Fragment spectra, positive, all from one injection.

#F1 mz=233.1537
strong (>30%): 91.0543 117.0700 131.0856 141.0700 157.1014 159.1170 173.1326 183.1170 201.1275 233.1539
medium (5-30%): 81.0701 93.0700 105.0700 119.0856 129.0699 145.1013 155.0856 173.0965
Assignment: The ion is C15H21O2+. (p = 1.00). tR 10.6 min.
Annotated peaks: 233.1539 = C15H21O2+ precursor | 201.1275 = C14H17O+ (CH4O lost) | 183.1170 = C14H15+ (CH6O2 lost) | 173.1326 = C13H17+ (C2H4O2 lost) | 173.0965 = C12H13O+ (C3H8O lost) | 159.1170 = C12H15+ (C3H6O2 lost) | 157.1014 = C12H13+ (C3H8O2 lost) | 155.0856 = C12H11+ (C3H10O2 lost) | 145.1013 = C11H13+ (C4H8O2 lost) | 131.0856 = C10H11+ (C5H10O2 lost) | 129.0699 = C10H9+ (C5H12O2 lost) | 119.0856 = C9H11+ (C6H10O2 lost) | 117.0700 = C9H9+ (C6H12O2 lost) | 105.0700 = C8H9+ (C7H12O2 lost) | 93.0700 = C7H9+ (C8H12O2 lost) | 91.0543 = C7H7+ (C8H14O2 lost) | 81.0701 = C6H9+ (C9H12O2 lost)

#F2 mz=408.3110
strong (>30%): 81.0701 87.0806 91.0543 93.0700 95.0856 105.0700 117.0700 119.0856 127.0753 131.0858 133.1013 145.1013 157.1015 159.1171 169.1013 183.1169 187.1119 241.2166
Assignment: The ion is C24H42NO4+. (p = 1.00). tR 10.6 min.
Annotated peaks: 241.2166 = C15H29O2+ (C9H13NO2 lost) | 187.1119 = C13H15O+ | 183.1169 = C14H15+ | 169.1013 = C13H13+ | 159.1171 = C12H15+ | 157.1015 = C12H13+ | 145.1013 = C11H13+ | 131.0858 = C10H11+ | 127.0753 = C7H11O2+ | 119.0856 = C9H11+ | 117.0700 = C9H9+ | 105.0700 = C8H9+ | 95.0856 = C7H11+ | 93.0700 = C7H9+ | 91.0543 = C7H7+ | 87.0806 = C5H11O+ | 81.0701 = C6H9+

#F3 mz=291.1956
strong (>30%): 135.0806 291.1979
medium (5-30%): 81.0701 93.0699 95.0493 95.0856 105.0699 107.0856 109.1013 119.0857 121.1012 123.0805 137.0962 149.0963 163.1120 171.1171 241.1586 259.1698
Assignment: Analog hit: FA 18:3;O | [M+H-H2O]+ | delta +13.9793 | +O -H2. Ion formula C18H27O3+. Treat the relationship as a lead only. tR 10.6 min.
Annotated peaks: 291.1979 = C18H27O3+ precursor | 171.1171 = C13H15+ (C5H12O3 lost) | 163.1120 = C11H15O+ (C7H12O2 lost) | 149.0963 = C10H13O+ (C8H14O2 lost) | 137.0962 = C9H13O+ (C9H14O2 lost) | 135.0806 = C9H11O+ (C9H16O2 lost) | 123.0805 = C8H11O+ (C10H16O2 lost) | 121.1012 = C9H13+ (C9H14O3 lost) | 119.0857 = C9H11+ (C9H16O3 lost) | 109.1013 = C8H13+ (C10H14O3 lost) | 107.0856 = C8H11+ (C10H16O3 lost) | 105.0699 = C8H9+ (C10H18O3 lost) | 95.0856 = C7H11+ (C11H16O3 lost) | 95.0493 = C6H7O+ (C12H20O2 lost) | 93.0699 = C7H9+ (C11H18O3 lost) | 81.0701 = C6H9+

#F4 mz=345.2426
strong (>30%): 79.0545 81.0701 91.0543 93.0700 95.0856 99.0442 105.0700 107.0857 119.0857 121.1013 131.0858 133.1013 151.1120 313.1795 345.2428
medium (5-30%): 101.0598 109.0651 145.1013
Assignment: The ion is C22H33O3+. (p = 1.00). tR 10.7 min.
Annotated peaks: 345.2428 = C22H33O3+ precursor | 151.1120 = C10H15O+ (C12H18O2 lost) | 145.1013 = C11H13+ | 131.0858 = C10H11+ | 121.1013 = C9H13+ | 119.0857 = C9H11+ | 109.0651 = C7H9O+ | 107.0857 = C8H11+ | 105.0700 = C8H9+ | 101.0598 = C5H9O2+ | 99.0442 = C5H7O2+ | 95.0856 = C7H11+ | 93.0700 = C7H9+ | 91.0543 = C7H7+ | 81.0701 = C6H9+ | 79.0545 = C6H7+

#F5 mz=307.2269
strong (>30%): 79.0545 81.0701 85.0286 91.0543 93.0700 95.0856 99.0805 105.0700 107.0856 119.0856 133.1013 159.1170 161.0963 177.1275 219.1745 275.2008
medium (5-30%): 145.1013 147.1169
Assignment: The ion is C19H31O3+. (p = 1.00). tR 10.7 min.
Annotated peaks: 275.2008 = C18H27O2+ (CH4O lost) | 219.1745 = C15H23O+ (C4H8O2 lost) | 177.1275 = C12H17O+ (C7H14O2 lost) | 161.0963 = C11H13O+ (C8H18O2 lost) | 159.1170 = C12H15+ (C7H16O3 lost) | 147.1169 = C11H15+ (C8H16O3 lost) | 145.1013 = C11H13+ (C8H18O3 lost) | 119.0856 = C9H11+ (C10H20O3 lost) | 107.0856 = C8H11+ | 105.0700 = C8H9+ | 99.0805 = C6H11O+ | 95.0856 = C7H11+ | 93.0700 = C7H9+ | 91.0543 = C7H7+ | 85.0286 = C4H5O2+ | 81.0701 = C6H9+ | 79.0545 = C6H7+

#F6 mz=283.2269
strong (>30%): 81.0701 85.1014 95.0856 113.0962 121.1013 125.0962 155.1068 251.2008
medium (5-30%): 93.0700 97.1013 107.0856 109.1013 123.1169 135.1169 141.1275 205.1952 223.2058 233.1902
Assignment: The ion is C17H31O3+. (p = 1.00). tR 10.7 min.
Annotated peaks: 251.2008 = C16H27O2+ (CH4O lost) | 233.1902 = C16H25O+ (CH6O2 lost) | 223.2058 = C15H27O+ (C2H4O2 lost) | 205.1952 = C15H25+ (C2H6O3 lost) | 155.1068 = C9H15O2+ (C8H16O lost) | 141.1275 = C9H17O+ (C8H14O2 lost) | 135.1169 = C10H15+ (C7H16O3 lost) | 125.0962 = C8H13O+ (C9H18O2 lost) | 123.1169 = C9H15+ (C8H16O3 lost) | 121.1013 = C9H13+ (C8H18O3 lost) | 113.0962 = C7H13O+ (C10H18O2 lost) | 109.1013 = C8H13+ (C9H18O3 lost) | 107.0856 = C8H11+ (C9H20O3 lost) | 97.1013 = C7H13+ (C10H18O3 lost) | 95.0856 = C7H11+ (C10H20O3 lost) | 93.0700 = C7H9+ (C10H22O3 lost) | 85.1014 = C6H13+ (C11H18O3 lost) | 81.0701 = C6H9+

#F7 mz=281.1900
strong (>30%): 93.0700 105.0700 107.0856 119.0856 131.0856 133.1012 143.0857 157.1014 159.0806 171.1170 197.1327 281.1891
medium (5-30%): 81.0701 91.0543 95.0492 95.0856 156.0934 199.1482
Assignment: The ion is C20H25O+. (p = 1.00). tR 10.7 min.
Annotated peaks: 281.1891 = C20H25O+ precursor | 199.1482 = C15H19+ (C5H6O lost) | 197.1327 = C15H17+ (C5H8O lost) | 171.1170 = C13H15+ (C7H10O lost) | 159.0806 = C11H11O+ (C9H14 lost) | 157.1014 = C12H13+ (C8H12O lost) | 156.0934 = C12H12+• | 143.0857 = C11H11+ (C9H14O lost) | 131.0856 = C10H11+ (C10H14O lost) | 119.0856 = C9H11+ (C11H14O lost) | 107.0856 = C8H11+ (C12H14O lost) | 105.0700 = C8H9+ (C12H16O lost) | 95.0856 = C7H11+ (C13H14O lost) | 95.0492 = C6H7O+ (C14H18 lost) | 93.0700 = C7H9+ (C13H16O lost) | 91.0543 = C7H7+ (C13H18O lost) | 81.0701 = C6H9+

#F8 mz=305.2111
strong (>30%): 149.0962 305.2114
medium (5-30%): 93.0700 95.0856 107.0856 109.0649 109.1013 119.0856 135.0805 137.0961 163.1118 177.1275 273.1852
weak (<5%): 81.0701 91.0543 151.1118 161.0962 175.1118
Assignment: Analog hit: FA 18:3;O | [M+H-H2O]+ | delta +27.9949 | +CO. That gives C19H29O3+. Treat the relationship as a lead only. tR 10.7 min.
Annotated peaks: 305.2114 = C19H29O3+ precursor | 177.1275 = C12H17O+ (C7H12O2 lost) | 175.1118 = C12H15O+ (C7H14O2 lost) | 163.1118 = C11H15O+ (C8H14O2 lost) | 161.0962 = C11H13O+ (C8H16O2 lost) | 151.1118 = C10H15O+ (C9H14O2 lost) | 149.0962 = C10H13O+ (C9H16O2 lost) | 137.0961 = C9H13O+ (C10H16O2 lost) | 135.0805 = C9H11O+ (C10H18O2 lost) | 119.0856 = C9H11+ (C10H18O3 lost) | 109.1013 = C8H13+ (C11H16O3 lost) | 109.0649 = C7H9O+ (C12H20O2 lost) | 107.0856 = C8H11+ (C11H18O3 lost) | 95.0856 = C7H11+ | 93.0700 = C7H9+ | 91.0543 = C7H7+ | 81.0701 = C6H9+

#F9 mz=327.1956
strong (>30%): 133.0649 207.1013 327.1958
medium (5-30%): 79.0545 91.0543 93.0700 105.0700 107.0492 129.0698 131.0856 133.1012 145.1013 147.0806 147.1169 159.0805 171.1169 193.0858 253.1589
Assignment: The ion is C21H27O3+. (p = 1.00). tR 10.7 min.
Annotated peaks: 327.1958 = C21H27O3+ precursor | 253.1589 = C18H21O+ (C3H6O2 lost) | 207.1013 = C12H15O3+ (C9H12 lost) | 193.0858 = C11H13O3+ (C10H14 lost) | 171.1169 = C13H15+ (C8H12O3 lost) | 159.0805 = C11H11O+ (C10H16O2 lost) | 147.1169 = C11H15+ (C10H12O3 lost) | 147.0806 = C10H11O+ (C11H16O2 lost) | 145.1013 = C11H13+ (C10H14O3 lost) | 133.0649 = C9H9O+ (C12H18O2 lost) | 131.0856 = C10H11+ (C11H16O3 lost) | 129.0698 = C10H9+ (C11H18O3 lost) | 107.0492 = C7H7O+ | 105.0700 = C8H9+ | 93.0700 = C7H9+ | 91.0543 = C7H7+ | 79.0545 = C6H7+

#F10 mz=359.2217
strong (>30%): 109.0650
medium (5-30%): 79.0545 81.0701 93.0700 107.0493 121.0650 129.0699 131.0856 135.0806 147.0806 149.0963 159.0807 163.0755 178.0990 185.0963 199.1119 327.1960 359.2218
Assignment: The ion is C22H31O4+. (p = 1.00). tR 10.8 min.
Annotated peaks: 359.2218 = C22H31O4+ precursor | 327.1960 = C21H27O3+ (CH4O lost) | 199.1119 = C14H15O+ (C8H16O3 lost) | 185.0963 = C13H13O+ (C9H18O3 lost) | 163.0755 = C10H11O2+ (C12H20O2 lost) | 159.0807 = C11H11O+ | 149.0963 = C10H13O+ | 147.0806 = C10H11O+ | 135.0806 = C9H11O+ | 131.0856 = C10H11+ | 129.0699 = C10H9+ | 121.0650 = C8H9O+ | 109.0650 = C7H9O+ | 107.0493 = C7H7O+ | 93.0700 = C7H9+ | 81.0701 = C6H9+ | 79.0545 = C6H7+

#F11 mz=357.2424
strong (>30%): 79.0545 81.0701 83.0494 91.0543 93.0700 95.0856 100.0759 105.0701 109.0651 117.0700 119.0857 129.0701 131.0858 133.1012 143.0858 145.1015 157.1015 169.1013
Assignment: The ion is C23H33O3+. (p = 1.00). tR 10.8 min.
Annotated peaks: 169.1013 = C13H13+ (C10H20O3 lost) | 157.1015 = C12H13+ | 145.1015 = C11H13+ | 143.0858 = C11H11+ | 131.0858 = C10H11+ | 129.0701 = C10H9+ | 119.0857 = C9H11+ | 117.0700 = C9H9+ | 109.0651 = C7H9O+ | 105.0701 = C8H9+ | 95.0856 = C7H11+ | 93.0700 = C7H9+ | 91.0543 = C7H7+ | 83.0494 = C5H7O+ | 81.0701 = C6H9+ | 79.0545 = C6H7+

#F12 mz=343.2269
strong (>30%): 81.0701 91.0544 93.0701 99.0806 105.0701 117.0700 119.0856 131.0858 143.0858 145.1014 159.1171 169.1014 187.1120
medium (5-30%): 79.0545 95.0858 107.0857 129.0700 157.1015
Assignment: The ion is C22H31O3+. (p = 1.00). tR 10.8 min.
Annotated peaks: 187.1120 = C13H15O+ (C9H16O2 lost) | 169.1014 = C13H13+ (C9H18O3 lost) | 159.1171 = C12H15+ (C10H16O3 lost) | 157.1015 = C12H13+ (C10H18O3 lost) | 145.1014 = C11H13+ (C11H18O3 lost) | 143.0858 = C11H11+ | 131.0858 = C10H11+ | 129.0700 = C10H9+ | 119.0856 = C9H11+ | 117.0700 = C9H9+ | 107.0857 = C8H11+ | 105.0701 = C8H9+ | 99.0806 = C6H11O+ | 95.0858 = C7H11+ | 93.0701 = C7H9+ | 91.0544 = C7H7+ | 81.0701 = C6H9+ | 79.0545 = C6H7+

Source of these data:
Source given for the study: Ocean Environmental Samples
MS platform: Q Exactive
Run details: method: Q Exactive
Project: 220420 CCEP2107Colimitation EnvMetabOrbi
